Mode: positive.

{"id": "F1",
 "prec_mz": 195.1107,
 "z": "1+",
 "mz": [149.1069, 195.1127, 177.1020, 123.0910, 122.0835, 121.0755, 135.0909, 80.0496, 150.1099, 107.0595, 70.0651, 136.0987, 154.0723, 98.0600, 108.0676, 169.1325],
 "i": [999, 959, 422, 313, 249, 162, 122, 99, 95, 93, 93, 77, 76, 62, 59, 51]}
Likely formula C10H14N2O2 ([M+H]+, ion C10H15N2O2+). Estimated probability 0.94. Retention time: 220 s.
Peaks: 70.0651 C4H8N+ | 80.0496 C5H6N+ | 98.0600 C5H8NO+ | 107.0595 C6H7N2+ | 121.0755 C7H9N2+ | 122.0835 C7H10N2+• | 123.0910 C7H11N2+ | 135.0909 C8H11N2+ | 149.1069 C9H13N2+ | 177.1020 C10H13N2O+ | 195.1127 C10H15N2O2+ precursor
Ranked candidates for C10H14N2O2 [M+H]+: 0.10 4-(5,6-dimethylpyrazin-2-yl)butanoic acid, Cc1ncc(CCCC(=O)O)nc1C | 0.07 Cc1cnc(C)c(CCCC(=O)O)n1 (in silico) | 0.04 Cc1cnc(CCCC(=O)O)c(C)n1 (in silico) | 0.79 something else

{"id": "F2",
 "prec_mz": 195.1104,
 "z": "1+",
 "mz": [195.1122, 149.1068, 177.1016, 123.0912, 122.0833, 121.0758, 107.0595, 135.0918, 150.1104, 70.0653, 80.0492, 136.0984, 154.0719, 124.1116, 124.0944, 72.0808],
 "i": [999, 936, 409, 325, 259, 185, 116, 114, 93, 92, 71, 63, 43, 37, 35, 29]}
Likely formula C10H14N2O2 ([M+H]+, ion C10H15N2O2+). Estimated probability 0.91. Retention time: 221 s.
Peaks: 70.0653 C4H8N+ | 80.0492 C5H6N+ | 107.0595 C6H7N2+ | 121.0758 C7H9N2+ | 122.0833 C7H10N2+• | 123.0912 C7H11N2+ | 135.0918 C8H11N2+ | 149.1068 C9H13N2+ | 177.1016 C10H13N2O+ | 195.1122 C10H15N2O2+ precursor

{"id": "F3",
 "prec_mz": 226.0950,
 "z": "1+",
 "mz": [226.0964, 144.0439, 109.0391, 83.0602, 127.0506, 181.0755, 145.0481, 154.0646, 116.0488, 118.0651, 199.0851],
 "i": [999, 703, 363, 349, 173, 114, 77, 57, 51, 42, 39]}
Likely formula C13H11N3O ([M+H]+, ion C13H12N3O+). Estimated probability 1.00. Retention time: 224 s.
Peaks: 83.0602 C4H7N2+ | 109.0391 C5H5N2O+ | 116.0488 C8H6N+ | 118.0651 C8H8N+ | 144.0439 C9H6NO+ | 154.0646 C11H8N+ | 181.0755 C12H9N2+ | 226.0964 C13H12N3O+ precursor
Ranked candidates for C13H11N3O [M+H]+: 0.10 1H-indol-3-yl-(1-methylimidazol-2-yl)methanone, Cn1ccnc1C(=O)c1c[nH]c2ccccc12 | 0.90 something else

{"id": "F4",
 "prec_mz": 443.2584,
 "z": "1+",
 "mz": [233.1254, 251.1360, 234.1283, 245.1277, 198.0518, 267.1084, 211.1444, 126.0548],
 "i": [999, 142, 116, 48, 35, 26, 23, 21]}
Composition C22H36N4NaO4+; not identified further. Estimated probability 0.97. Retention time: 227 s.
Peaks: 233.1254 C11H18N2NaO2+ | 245.1277 C14H17N2O2+ | 251.1360 C11H20N2NaO3+

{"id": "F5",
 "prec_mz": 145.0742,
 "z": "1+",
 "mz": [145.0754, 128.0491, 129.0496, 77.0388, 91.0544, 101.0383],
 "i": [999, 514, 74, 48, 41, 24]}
Composition C9H9N2+; not identified further. Class: Quinolines and derivatives. Estimated probability 1.00. Retention time: 227 s.
Peaks: 77.0388 C6H5+ | 91.0544 C7H7+ | 101.0383 C8H5+ | 128.0491 C9H6N+ | 145.0754 C9H9N2+ precursor

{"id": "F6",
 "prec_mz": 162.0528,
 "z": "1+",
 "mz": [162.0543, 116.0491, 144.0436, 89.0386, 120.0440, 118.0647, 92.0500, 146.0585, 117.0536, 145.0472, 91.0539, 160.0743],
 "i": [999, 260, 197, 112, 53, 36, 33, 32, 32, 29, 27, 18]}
Likely formula C9H7NO2 ([M+H]+, ion C9H8NO2+). Class: Quinolines and derivatives. Estimated probability 0.99. Retention time: 228 s.
Peaks: 89.0386 C7H5+ | 91.0539 C7H7+ | 92.0500 C6H6N+ | 116.0491 C8H6N+ | 118.0647 C8H8N+ | 120.0440 C7H6NO+ | 144.0436 C9H6NO+ | 162.0543 C9H8NO2+ precursor

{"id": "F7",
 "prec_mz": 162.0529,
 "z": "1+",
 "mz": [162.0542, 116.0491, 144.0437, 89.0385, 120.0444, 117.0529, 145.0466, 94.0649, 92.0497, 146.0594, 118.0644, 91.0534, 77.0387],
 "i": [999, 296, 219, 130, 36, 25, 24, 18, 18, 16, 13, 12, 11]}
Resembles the [M+H]+ spectrum of Methyl indole-3-carboxylate (COC(=O)c1c[nH]c2ccccc12, m/z 176.0706); the precursor differs by -CH2. Formula C9H7NO2, [M+H]+. Probably one CH2 fewer (demethylated form or lower homolog); the site is not known. The formula is firmer than the structure. Retention time: 229 s.
Peaks: 77.0387 C6H5+ | 89.0385 C7H5+ | 91.0534 C7H7+ | 116.0491 C8H6N+ | 118.0644 C8H8N+ | 144.0437 C9H6NO+ | 162.0542 C9H8NO2+ precursor

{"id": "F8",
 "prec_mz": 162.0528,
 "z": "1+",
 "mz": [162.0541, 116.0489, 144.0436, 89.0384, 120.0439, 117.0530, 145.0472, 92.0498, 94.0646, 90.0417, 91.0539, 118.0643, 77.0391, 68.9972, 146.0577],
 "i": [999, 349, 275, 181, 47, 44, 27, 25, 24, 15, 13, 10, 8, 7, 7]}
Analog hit: Methyl indole-3-carboxylate | COC(=O)c1c[nH]c2ccccc12 | [M+H]+ | delta -14.0157 | -CH2. Formula C9H7NO2, [M+H]+. Reads as one CH2 fewer (demethylated form or lower homolog). Treat the relationship as a lead only. Retention time: 231 s.
Peaks: 77.0391 C6H5+ | 89.0384 C7H5+ | 91.0539 C7H7+ | 116.0489 C8H6N+ | 118.0643 C8H8N+ | 144.0436 C9H6NO+ | 162.0541 C9H8NO2+ precursor

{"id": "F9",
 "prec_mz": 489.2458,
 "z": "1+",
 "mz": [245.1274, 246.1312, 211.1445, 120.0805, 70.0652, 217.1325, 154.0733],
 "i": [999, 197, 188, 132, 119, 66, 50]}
Composition C28H33N4O4+; not identified further. Estimated probability 1.00. Retention time: 231 s.
Peaks: 70.0652 C4H8N+ | 120.0805 C8H10N+ | 211.1445 C11H19N2O2+ | 217.1325 C13H17N2O+ | 245.1274 C14H17N2O2+

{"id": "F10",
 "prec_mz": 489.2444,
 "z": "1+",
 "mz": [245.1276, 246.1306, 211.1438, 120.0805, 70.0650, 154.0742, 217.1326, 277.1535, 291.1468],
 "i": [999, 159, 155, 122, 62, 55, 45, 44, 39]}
Composition C28H33N4O4+; not identified further. Estimated probability 1.00. Retention time: 232 s.
Peaks: 70.0650 C4H8N+ | 120.0805 C8H10N+ | 211.1438 C11H19N2O2+ | 217.1326 C13H17N2O+ | 245.1276 C14H17N2O2+ | 277.1535 C15H21N2O3+

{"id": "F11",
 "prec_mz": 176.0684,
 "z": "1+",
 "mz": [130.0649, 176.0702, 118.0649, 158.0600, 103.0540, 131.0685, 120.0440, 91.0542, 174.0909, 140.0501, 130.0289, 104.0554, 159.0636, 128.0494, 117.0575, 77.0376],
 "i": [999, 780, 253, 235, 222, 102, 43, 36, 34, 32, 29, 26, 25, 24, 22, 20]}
Likely formula C10H9NO2 ([M+H]+, ion C10H10NO2+). Estimated probability 0.97. Retention time: 235 s.
Peaks: 103.0540 C8H7+ | 118.0649 C8H8N+ | 120.0440 C7H6NO+ | 130.0649 C9H8N+ | 158.0600 C10H8NO+ | 176.0702 C10H10NO2+ precursor
Ranked candidates for C10H9NO2 [M+H]+: 0.35 4-hydroxy-3-methyl-1H-quinolin-2-one, Cc1c(O)c2ccccc2[nH]c1=O | 0.03 7-hydroxy-8-methyl-1H-quinolin-2-one, Cc1c(O)ccc2ccc(=O)[nH]c12 | 0.62 something else

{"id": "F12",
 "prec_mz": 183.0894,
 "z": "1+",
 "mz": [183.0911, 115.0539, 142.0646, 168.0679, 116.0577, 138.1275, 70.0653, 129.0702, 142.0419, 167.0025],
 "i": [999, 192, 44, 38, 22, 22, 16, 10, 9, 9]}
[M+H]+ of C12H10N2: Harman, Cc1nccc2c1[nH]c1ccccc12. Estimated probability 0.91. Retention time: 235 s.
Peaks: 115.0539 C9H7+ | 129.0702 C10H9+ | 142.0646 C10H8N+ | 168.0679 C11H8N2+• | 183.0911 C12H11N2+ precursor
Ranked candidates for C12H10N2 [M+H]+: 0.91 Harman, Cc1nccc2c1[nH]c1ccccc12 | 0.09 something else

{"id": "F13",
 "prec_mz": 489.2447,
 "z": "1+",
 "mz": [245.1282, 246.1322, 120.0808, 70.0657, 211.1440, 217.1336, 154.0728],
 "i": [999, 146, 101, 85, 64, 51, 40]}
Composition C28H33N4O4+; not identified further. Estimated probability 1.00. Retention time: 236 s.
Peaks: 70.0657 C4H8N+ | 120.0808 C8H10N+ | 211.1440 C11H19N2O2+ | 217.1336 C13H17N2O+ | 245.1282 C14H17N2O2+

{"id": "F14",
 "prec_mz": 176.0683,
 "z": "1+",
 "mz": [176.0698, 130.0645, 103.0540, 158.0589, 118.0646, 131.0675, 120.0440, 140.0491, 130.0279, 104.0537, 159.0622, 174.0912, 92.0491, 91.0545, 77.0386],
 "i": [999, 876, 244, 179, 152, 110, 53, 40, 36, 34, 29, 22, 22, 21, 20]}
Likely formula C10H9NO2 ([M+H]+, ion C10H10NO2+). Estimated probability 0.99. Retention time: 236 s.
Peaks: 103.0540 C8H7+ | 118.0646 C8H8N+ | 120.0440 C7H6NO+ | 130.0645 C9H8N+ | 140.0491 C10H6N+ | 158.0589 C10H8NO+ | 176.0698 C10H10NO2+ precursor
Ranked candidates for C10H9NO2 [M+H]+: 0.35 4-hydroxy-3-methyl-1H-quinolin-2-one, Cc1c(O)c2ccccc2[nH]c1=O | 0.03 7-hydroxy-8-methyl-1H-quinolin-2-one, Cc1c(O)ccc2ccc(=O)[nH]c12 | 0.62 something else

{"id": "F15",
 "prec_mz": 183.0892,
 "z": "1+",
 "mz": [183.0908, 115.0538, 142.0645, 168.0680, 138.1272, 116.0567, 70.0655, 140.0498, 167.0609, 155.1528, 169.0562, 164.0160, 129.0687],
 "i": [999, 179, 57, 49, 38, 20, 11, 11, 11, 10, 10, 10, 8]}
Composition C12H11N2+; not identified further. Estimated probability 1.00. Retention time: 237 s.
Peaks: 115.0538 C9H7+ | 140.0498 C10H6N+ | 142.0645 C10H8N+ | 167.0609 C11H7N2+ | 168.0680 C11H8N2+• | 183.0908 C12H11N2+ precursor

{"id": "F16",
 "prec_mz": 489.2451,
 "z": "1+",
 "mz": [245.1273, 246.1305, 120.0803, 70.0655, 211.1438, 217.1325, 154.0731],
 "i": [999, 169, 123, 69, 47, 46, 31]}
Composition C28H33N4O4+; not identified further. Estimated probability 1.00. Retention time: 237 s.
Peaks: 70.0655 C4H8N+ | 120.0803 C8H10N+ | 211.1438 C11H19N2O2+ | 217.1325 C13H17N2O+ | 245.1273 C14H17N2O2+

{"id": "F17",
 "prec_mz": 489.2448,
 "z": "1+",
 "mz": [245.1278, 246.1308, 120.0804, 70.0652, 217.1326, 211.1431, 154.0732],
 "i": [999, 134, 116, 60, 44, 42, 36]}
Composition C28H33N4O4+; not identified further. Class: Carboxylic acids and derivatives. Estimated probability 1.00. Retention time: 238 s.
Peaks: 70.0652 C4H8N+ | 120.0804 C8H10N+ | 211.1431 C11H19N2O2+ | 217.1326 C13H17N2O+ | 245.1278 C14H17N2O2+

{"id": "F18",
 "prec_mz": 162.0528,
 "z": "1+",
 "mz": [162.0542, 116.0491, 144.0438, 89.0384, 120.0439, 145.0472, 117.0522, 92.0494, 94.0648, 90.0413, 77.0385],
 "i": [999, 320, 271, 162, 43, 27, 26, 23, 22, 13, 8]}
Likely formula C9H7NO2 ([M+H]+, ion C9H8NO2+). Estimated probability 1.00. Retention time: 240 s.
Peaks: 89.0384 C7H5+ | 92.0494 C6H6N+ | 116.0491 C8H6N+ | 120.0439 C7H6NO+ | 144.0438 C9H6NO+ | 162.0542 C9H8NO2+ precursor

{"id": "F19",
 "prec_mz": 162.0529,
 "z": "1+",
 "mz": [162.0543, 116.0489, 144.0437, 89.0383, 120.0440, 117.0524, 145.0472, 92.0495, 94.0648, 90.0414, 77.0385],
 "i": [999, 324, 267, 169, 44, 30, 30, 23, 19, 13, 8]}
Likely formula C9H7NO2 ([M+H]+, ion C9H8NO2+). Estimated probability 1.00. Retention time: 242 s.
Peaks: 89.0383 C7H5+ | 92.0495 C6H6N+ | 116.0489 C8H6N+ | 120.0440 C7H6NO+ | 144.0437 C9H6NO+ | 162.0543 C9H8NO2+ precursor

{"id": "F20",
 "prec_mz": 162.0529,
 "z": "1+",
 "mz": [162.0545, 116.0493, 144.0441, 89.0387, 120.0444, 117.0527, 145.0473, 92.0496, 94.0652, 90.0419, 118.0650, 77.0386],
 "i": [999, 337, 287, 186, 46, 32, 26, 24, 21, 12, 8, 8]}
Level 3: related to the [M+H]+ ion of Methyl indole-3-carboxylate, COC(=O)c1c[nH]c2ccccc12, with -CH2 (-14.0157 Da). That gives C9H7NO2 ([M+H]+). Probably one CH2 fewer (demethylated form or lower homolog); the site is not known. The link is tentative. Retention time: 243 s.
Peaks: 77.0386 C6H5+ | 89.0387 C7H5+ | 116.0493 C8H6N+ | 118.0650 C8H8N+ | 144.0441 C9H6NO+ | 162.0545 C9H8NO2+ precursor

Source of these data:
Source: Burkholderia
Mass spectrometer: impact
Time: 48 h
Extract: ethyl acetate
Medium: LB
Project: Burkholderia trimethoprim LB
Accession: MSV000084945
